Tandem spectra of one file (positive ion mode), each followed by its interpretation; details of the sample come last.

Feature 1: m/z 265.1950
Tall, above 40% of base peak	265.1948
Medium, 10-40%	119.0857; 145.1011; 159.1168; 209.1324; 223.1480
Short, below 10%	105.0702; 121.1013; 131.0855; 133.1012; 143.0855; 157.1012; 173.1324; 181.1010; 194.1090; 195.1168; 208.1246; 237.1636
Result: The ion is C20H25+. Confidence 1.00. Elutes at 10.3 min.
Peak formulas, by exact mass: 105.0702 C8H9+; 119.0857 C9H11+; 131.0855 C10H11+; 143.0855 C11H11+; 157.1012 C12H13+; 159.1168 C12H15+; 173.1324 C13H17+ (loss of C7H8); 181.1010 C14H13+ (loss of C6H12); 194.1090 C15H14+•; 195.1168 C15H15+ (loss of C5H10); 208.1246 C16H16+•; 209.1324 C16H17+ (loss of C4H8); 223.1480 C17H19+ (loss of C3H6); 237.1636 C18H21+ (loss of C2H4); 265.1948 C20H25+ (precursor)

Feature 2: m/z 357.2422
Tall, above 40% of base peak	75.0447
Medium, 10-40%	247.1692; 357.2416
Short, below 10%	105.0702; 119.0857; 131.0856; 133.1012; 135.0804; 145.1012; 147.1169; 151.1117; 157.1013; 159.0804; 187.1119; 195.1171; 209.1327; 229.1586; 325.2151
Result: The ion is C23H33O3+. Confidence 0.97. Elutes at 10.4 min.
Peak formulas, by exact mass: 75.0447 C3H7O2+; 119.0857 C9H11+; 151.1117 C10H15O+; 209.1327 C16H17+; 247.1692 C16H23O2+; 357.2416 C23H33O3+ (precursor)

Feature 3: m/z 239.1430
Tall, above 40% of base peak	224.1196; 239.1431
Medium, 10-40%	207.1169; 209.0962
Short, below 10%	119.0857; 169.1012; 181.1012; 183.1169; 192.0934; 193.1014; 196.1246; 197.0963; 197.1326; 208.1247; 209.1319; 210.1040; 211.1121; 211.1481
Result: The ion is C17H19O+. Confidence 0.99. Elutes at 10.4 min.
Peak formulas, by exact mass: 119.0857 C9H11+; 169.1012 C13H13+ (loss of C4H6O); 181.1012 C14H13+ (loss of C3H6O); 183.1169 C14H15+ (loss of C3H4O); 192.0934 C15H12+•; 193.1014 C15H13+ (loss of C2H6O); 197.0963 C14H13O+ (loss of C3H6); 197.1326 C15H17+ (loss of C2H2O); 207.1169 C16H15+ (loss of CH4O); 208.1247 C16H16+•; 209.0962 C15H13O+ (loss of C2H6); 209.1319 C16H17+ (loss of CH2O); 211.1121 C15H15O+ (loss of C2H4); 211.1481 C16H19+ (loss of CO); 224.1196 C16H16O+•; 239.1431 C17H19O+ (precursor)

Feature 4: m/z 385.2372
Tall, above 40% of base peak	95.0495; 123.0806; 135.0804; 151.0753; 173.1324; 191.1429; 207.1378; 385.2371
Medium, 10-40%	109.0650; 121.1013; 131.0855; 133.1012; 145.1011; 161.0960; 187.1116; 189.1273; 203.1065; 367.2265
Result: The ion is C24H33O4+. Confidence 1.00. Elutes at 10.4 min.
Peak formulas, by exact mass: 95.0495 C6H7O+; 109.0650 C7H9O+; 131.0855 C10H11+; 151.0753 C9H11O2+; 161.0960 C11H13O+; 173.1324 C13H17+; 187.1116 C13H15O+; 189.1273 C13H17O+; 191.1429 C13H19O+; 203.1065 C13H15O2+; 207.1378 C13H19O2+; 367.2265 C24H31O3+ (loss of H2O); 385.2371 C24H33O4+ (precursor)

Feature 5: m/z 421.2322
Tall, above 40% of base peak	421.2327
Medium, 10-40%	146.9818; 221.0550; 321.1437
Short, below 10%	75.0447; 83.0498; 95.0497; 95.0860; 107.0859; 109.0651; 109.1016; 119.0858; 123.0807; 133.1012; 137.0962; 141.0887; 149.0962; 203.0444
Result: Likely formula C18H39O7P ([M+Na]+, ion C18H39NaO7P+). Confidence 0.95. Elutes at 10.4 min.
Peak formulas, by exact mass: 75.0447 C3H7O2+; 83.0498 C5H7O+; 95.0497 C6H7O+; 95.0860 C7H11+; 107.0859 C8H11+; 109.0651 C7H9O+; 109.1016 C8H13+; 119.0858 C9H11+; 137.0962 C9H13O+; 141.0887 C6H14NaO2+; 146.9818 C2H5NaO4P+; 203.0444 C6H13NaO4P+; 221.0550 C6H15NaO5P+; 321.1437 C12H27NaO6P+; 421.2327 C18H39NaO7P+ (precursor)
Chance of each structure for C18H39O7P [M+Na]+: Tri(butoxyethyl)phosphate, CCCCOCCOP(=O)(OCCOCCCC)OCCOCCCC, p=16%; something else, p=84%

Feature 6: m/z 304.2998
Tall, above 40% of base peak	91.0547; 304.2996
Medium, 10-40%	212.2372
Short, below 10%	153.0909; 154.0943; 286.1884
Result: The ion is C21H38N+. Class: Benzene and substituted derivatives. Confidence 1.00. Elutes at 10.4 min.
Peak formulas, by exact mass: 91.0547 C7H7+; 212.2372 C14H30N+ (loss of C7H8); 304.2996 C21H38N+ (precursor)

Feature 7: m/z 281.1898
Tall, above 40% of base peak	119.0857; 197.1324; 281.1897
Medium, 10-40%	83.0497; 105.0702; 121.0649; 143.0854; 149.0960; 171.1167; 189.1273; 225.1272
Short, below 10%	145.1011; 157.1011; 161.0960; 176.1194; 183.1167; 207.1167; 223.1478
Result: The ion is C20H25O+. Confidence 1.00. Elutes at 10.4 min.
Peak formulas, by exact mass: 83.0497 C5H7O+; 105.0702 C8H9+; 119.0857 C9H11+; 121.0649 C8H9O+; 143.0854 C11H11+; 157.1011 C12H13+; 161.0960 C11H13O+; 171.1167 C13H15+; 176.1194 C12H16O+•; 183.1167 C14H15+ (loss of C6H10O); 189.1273 C13H17O+ (loss of C7H8); 197.1324 C15H17+ (loss of C5H8O); 207.1167 C16H15+ (loss of C4H10O); 223.1478 C17H19+ (loss of C3H6O); 225.1272 C16H17O+ (loss of C4H8); 281.1897 C20H25O+ (precursor)

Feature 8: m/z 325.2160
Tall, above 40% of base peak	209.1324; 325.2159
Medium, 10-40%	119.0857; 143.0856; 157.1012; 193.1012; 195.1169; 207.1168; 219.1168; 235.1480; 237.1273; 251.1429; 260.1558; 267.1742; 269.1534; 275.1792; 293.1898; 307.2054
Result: The ion is C22H29O2+. Confidence 1.00. Elutes at 10.3 min.
Peak formulas, by exact mass: 119.0857 C9H11+; 143.0856 C11H11+; 157.1012 C12H13+; 193.1012 C15H13+; 195.1169 C15H15+; 207.1168 C16H15+; 209.1324 C16H17+; 235.1480 C18H19+ (loss of C4H10O2); 237.1273 C17H17O+ (loss of C5H12O); 251.1429 C18H19O+ (loss of C4H10O); 260.1558 C20H20+•; 267.1742 C19H23O+ (loss of C3H6O); 269.1534 C18H21O2+ (loss of C4H8); 275.1792 C21H23+ (loss of CH6O2); 293.1898 C21H25O+ (loss of CH4O); 307.2054 C22H27O+ (loss of H2O); 325.2159 C22H29O2+ (precursor)

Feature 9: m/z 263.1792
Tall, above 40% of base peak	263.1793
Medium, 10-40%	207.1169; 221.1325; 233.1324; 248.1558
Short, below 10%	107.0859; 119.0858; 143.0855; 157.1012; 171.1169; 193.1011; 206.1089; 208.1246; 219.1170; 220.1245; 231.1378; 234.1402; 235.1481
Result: The ion is C20H23+. Confidence 1.00. Elutes at 10.4 min.
Peak formulas, by exact mass: 107.0859 C8H11+; 119.0858 C9H11+; 143.0855 C11H11+; 157.1012 C12H13+; 171.1169 C13H15+ (loss of C7H8); 193.1011 C15H13+ (loss of C5H10); 206.1089 C16H14+•; 207.1169 C16H15+ (loss of C4H8); 208.1246 C16H16+•; 219.1170 C17H15+ (loss of C3H8); 220.1245 C17H16+•; 221.1325 C17H17+ (loss of C3H6); 233.1324 C18H17+ (loss of C2H6); 234.1402 C18H18+•; 235.1481 C18H19+ (loss of C2H4); 248.1558 C19H20+•; 263.1793 C20H23+ (precursor)

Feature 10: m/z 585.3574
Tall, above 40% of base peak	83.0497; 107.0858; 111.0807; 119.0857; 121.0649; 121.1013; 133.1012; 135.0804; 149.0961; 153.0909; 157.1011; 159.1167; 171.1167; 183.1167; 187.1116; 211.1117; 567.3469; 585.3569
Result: Formula only (level 4): ion C38H49O5+; adduct uncertain. Elutes at 10.5 min.
Peak formulas, by exact mass: 83.0497 C5H7O+; 107.0858 C8H11+; 111.0807 C7H11O+; 119.0857 C9H11+; 121.0649 C8H9O+; 153.0909 C9H13O2+; 157.1011 C12H13+; 159.1167 C12H15+; 171.1167 C13H15+; 183.1167 C14H15+; 187.1116 C13H15O+; 211.1117 C15H15O+; 567.3469 C38H47O4+ (loss of H2O); 585.3569 C38H49O5+ (precursor)

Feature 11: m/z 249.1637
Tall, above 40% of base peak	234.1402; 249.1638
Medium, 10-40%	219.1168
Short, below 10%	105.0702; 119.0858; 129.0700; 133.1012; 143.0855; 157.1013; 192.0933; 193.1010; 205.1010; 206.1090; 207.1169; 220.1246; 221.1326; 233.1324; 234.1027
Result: The ion is C19H21+. Confidence 0.99. Elutes at 10.4 min.
Peak formulas, by exact mass: 157.1013 C12H13+ (loss of C7H8); 193.1010 C15H13+ (loss of C4H8); 207.1169 C16H15+ (loss of C3H6); 219.1168 C17H15+ (loss of C2H6); 221.1326 C17H17+ (loss of C2H4); 234.1402 C18H18+•; 249.1638 C19H21+ (precursor)

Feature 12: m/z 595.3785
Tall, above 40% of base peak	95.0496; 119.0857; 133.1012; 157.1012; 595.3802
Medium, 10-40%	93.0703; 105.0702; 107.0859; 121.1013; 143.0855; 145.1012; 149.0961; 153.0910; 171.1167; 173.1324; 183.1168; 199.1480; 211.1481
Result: Ion formula probably C40H51O4+. Confidence 0.88. Elutes at 10.3 min.
Peak formulas, by exact mass: 93.0703 C7H9+; 95.0496 C6H7O+; 105.0702 C8H9+; 107.0859 C8H11+; 119.0857 C9H11+; 143.0855 C11H11+; 153.0910 C9H13O2+; 157.1012 C12H13+; 171.1167 C13H15+; 173.1324 C13H17+; 183.1168 C14H15+; 199.1480 C15H19+; 211.1481 C16H19+; 595.3802 C40H51O4+ (precursor)

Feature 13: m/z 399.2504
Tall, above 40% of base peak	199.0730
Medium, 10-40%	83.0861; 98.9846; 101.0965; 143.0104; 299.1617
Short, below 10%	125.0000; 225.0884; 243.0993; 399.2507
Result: [M+H]+ of Tri(butoxyethyl)phosphate (C18H39O7P); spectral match. CCCCOCCOP(=O)(OCCOCCCC)OCCOCCCC. Elutes at 10.4 min.
Peak formulas, by exact mass: 83.0861 C6H11+; 98.9846 H4O4P+; 101.0965 C6H13O+ from *CCOCCCC; 125.0000 C2H6O4P+; 143.0104 C2H8O5P+; 199.0730 C6H16O5P+; 225.0884 C8H18O5P+; 243.0993 C8H20O6P+; 299.1617 C12H28O6P+ from *OP(=O)(OCCOCCCC)OCCOCCCC; 399.2507 C18H40O7P+ (precursor)

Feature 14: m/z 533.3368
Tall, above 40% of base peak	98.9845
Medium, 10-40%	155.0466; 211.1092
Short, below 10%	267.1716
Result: The ion is C24H55O8P2+. Confidence 0.99. Elutes at 10.2 min.
Peak formulas, by exact mass: 98.9845 H4O4P+; 155.0466 C4H12O4P+; 211.1092 C8H20O4P+; 267.1716 C12H28O4P+
Chance of each structure for C12H27O4P [2M+H]+: Tributyl phosphate, CCCCOP(=O)(OCCCC)OCCCC, p=30%; Triisobutyl phosphate, CC(C)COP(=O)(OCC(C)C)OCC(C)C, p=9%; something else, p=61%

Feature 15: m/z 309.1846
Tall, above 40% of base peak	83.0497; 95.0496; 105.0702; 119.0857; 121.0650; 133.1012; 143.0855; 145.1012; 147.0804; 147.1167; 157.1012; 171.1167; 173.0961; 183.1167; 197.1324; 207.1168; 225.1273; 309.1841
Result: Ion formula probably C21H25O2+. Confidence 0.84. Elutes at 10.3 min.
Peak formulas, by exact mass: 83.0497 C5H7O+; 95.0496 C6H7O+; 105.0702 C8H9+; 119.0857 C9H11+; 121.0650 C8H9O+; 143.0855 C11H11+; 147.0804 C10H11O+; 147.1167 C11H15+; 157.1012 C12H13+; 171.1167 C13H15+; 173.0961 C12H13O+; 183.1167 C14H15+; 197.1324 C15H17+; 207.1168 C16H15+; 225.1273 C16H17O+ (loss of C5H8O); 309.1841 C21H25O2+ (precursor)

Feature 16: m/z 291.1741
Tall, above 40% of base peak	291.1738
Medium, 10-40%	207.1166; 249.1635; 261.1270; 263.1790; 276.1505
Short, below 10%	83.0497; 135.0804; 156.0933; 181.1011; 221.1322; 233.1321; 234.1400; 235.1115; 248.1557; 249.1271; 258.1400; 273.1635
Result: The ion is C21H23O+. Confidence 0.99. Elutes at 10.4 min.
Peak formulas, by exact mass: 83.0497 C5H7O+; 156.0933 C12H12+•; 181.1011 C14H13+; 207.1166 C16H15+ (loss of C5H8O); 221.1322 C17H17+ (loss of C4H6O); 233.1321 C18H17+ (loss of C3H6O); 234.1400 C18H18+•; 235.1115 C17H15O+ (loss of C4H8); 248.1557 C19H20+•; 249.1271 C18H17O+ (loss of C3H6); 249.1635 C19H21+ (loss of C2H2O); 258.1400 C20H18+•; 261.1270 C19H17O+ (loss of C2H6); 263.1790 C20H23+ (loss of CO); 273.1635 C21H21+ (loss of H2O); 276.1505 C20H20O+•; 291.1738 C21H23O+ (precursor)

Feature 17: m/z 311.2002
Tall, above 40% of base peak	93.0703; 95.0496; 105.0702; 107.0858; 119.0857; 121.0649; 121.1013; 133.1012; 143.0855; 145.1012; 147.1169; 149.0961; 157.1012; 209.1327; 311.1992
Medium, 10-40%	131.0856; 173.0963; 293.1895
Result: The ion is C21H27O2+. Confidence 0.99. Elutes at 10.3 min.
Peak formulas, by exact mass: 93.0703 C7H9+; 95.0496 C6H7O+; 105.0702 C8H9+; 107.0858 C8H11+; 119.0857 C9H11+; 121.0649 C8H9O+; 131.0856 C10H11+; 143.0855 C11H11+; 147.1169 C11H15+; 157.1012 C12H13+; 173.0963 C12H13O+; 209.1327 C16H17+; 293.1895 C21H25O+ (loss of H2O); 311.1992 C21H27O2+ (precursor)
Chance of each structure: CC(C=CC=O)=CC=CC(C)=CC=C1C(C)=CC(=O)CC1(C)C as [M+H]+, p=19%; CC(C=CC1=C(C)C(C=O)CCC1(C)C)=CC=CC(C)=CC(=O)O as [M+H-H2O]+, p=16%; CC(C=CC1=C(C)C(=O)C(=CO)CC1(C)C)=CC=CC(C)=CCO as [M+H-H2O]+, p=8%; CC(C=CC=C(C)C=CC1=C(C)C(C=O)C(O)CC1(C)C)=CC=O as [M+H-H2O]+, p=6%; CC1=CC2=CC(C)CC23OC(=C(C)C3(C)O)CC(C)(C)C=CC1=O as [M+H-H2O]+, p=3%; something else, p=48%

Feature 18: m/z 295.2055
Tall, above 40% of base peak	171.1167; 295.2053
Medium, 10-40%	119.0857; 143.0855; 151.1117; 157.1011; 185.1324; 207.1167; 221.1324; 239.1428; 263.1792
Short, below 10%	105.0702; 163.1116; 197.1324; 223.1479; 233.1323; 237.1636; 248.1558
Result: The ion is C21H27O+. Confidence 0.96. Elutes at 10.4 min.
Peak formulas, by exact mass: 105.0702 C8H9+; 119.0857 C9H11+; 143.0855 C11H11+; 151.1117 C10H15O+; 157.1011 C12H13+; 163.1116 C11H15O+; 171.1167 C13H15+; 185.1324 C14H17+; 197.1324 C15H17+ (loss of C6H10O); 207.1167 C16H15+ (loss of C5H12O); 221.1324 C17H17+ (loss of C4H10O); 223.1479 C17H19+ (loss of C4H8O); 233.1323 C18H17+ (loss of C3H10O); 237.1636 C18H21+ (loss of C3H6O); 239.1428 C17H19O+ (loss of C4H8); 248.1558 C19H20+•; 263.1792 C20H23+ (loss of CH4O); 295.2053 C21H27O+ (precursor)

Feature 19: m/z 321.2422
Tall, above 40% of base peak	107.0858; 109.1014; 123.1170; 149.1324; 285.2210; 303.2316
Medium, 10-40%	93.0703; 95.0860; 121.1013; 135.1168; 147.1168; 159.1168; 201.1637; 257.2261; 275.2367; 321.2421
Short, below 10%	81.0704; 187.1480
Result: The ion is C20H33O3+. Class: Prenol lipids. Confidence 1.00. Elutes at 10.2 min.
Peak formulas, by exact mass: 81.0704 C6H9+; 93.0703 C7H9+; 95.0860 C7H11+; 107.0858 C8H11+; 109.1014 C8H13+; 123.1170 C9H15+; 135.1168 C10H15+; 147.1168 C11H15+; 149.1324 C11H17+; 159.1168 C12H15+; 187.1480 C14H19+; 201.1637 C15H21+; 257.2261 C19H29+ (loss of CH2O2 + H2O); 275.2367 C19H31O+ (loss of CH2O2); 285.2210 C20H29O+ (loss of 2 H2O); 303.2316 C20H31O2+ (loss of H2O); 321.2421 C20H33O3+ (precursor)

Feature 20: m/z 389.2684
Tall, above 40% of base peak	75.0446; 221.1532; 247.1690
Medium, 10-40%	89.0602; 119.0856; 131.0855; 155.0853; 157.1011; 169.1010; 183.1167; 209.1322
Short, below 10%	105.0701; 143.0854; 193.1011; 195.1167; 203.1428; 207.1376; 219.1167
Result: The ion is C24H37O4+. Confidence 0.95. Elutes at 10.3 min.
Peak formulas, by exact mass: 75.0446 C3H7O2+; 105.0701 C8H9+; 119.0856 C9H11+; 131.0855 C10H11+; 143.0854 C11H11+; 155.0853 C12H11+; 157.1011 C12H13+; 169.1010 C13H13+; 183.1167 C14H15+; 193.1011 C15H13+; 195.1167 C15H15+; 203.1428 C14H19O+; 207.1376 C13H19O2+; 209.1322 C16H17+; 221.1532 C14H21O2+; 247.1690 C16H23O2+

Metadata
Species named by the depositors: Bacillariophyta
Mass spectrometer: Q Exactive
Study design: The design appears to include several culture groups (coded 1, 2 and C) with blanks and a pooled QC.
Preparation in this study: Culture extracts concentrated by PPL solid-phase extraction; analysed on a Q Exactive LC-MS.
Extract: PPL solid-phase extraction
Data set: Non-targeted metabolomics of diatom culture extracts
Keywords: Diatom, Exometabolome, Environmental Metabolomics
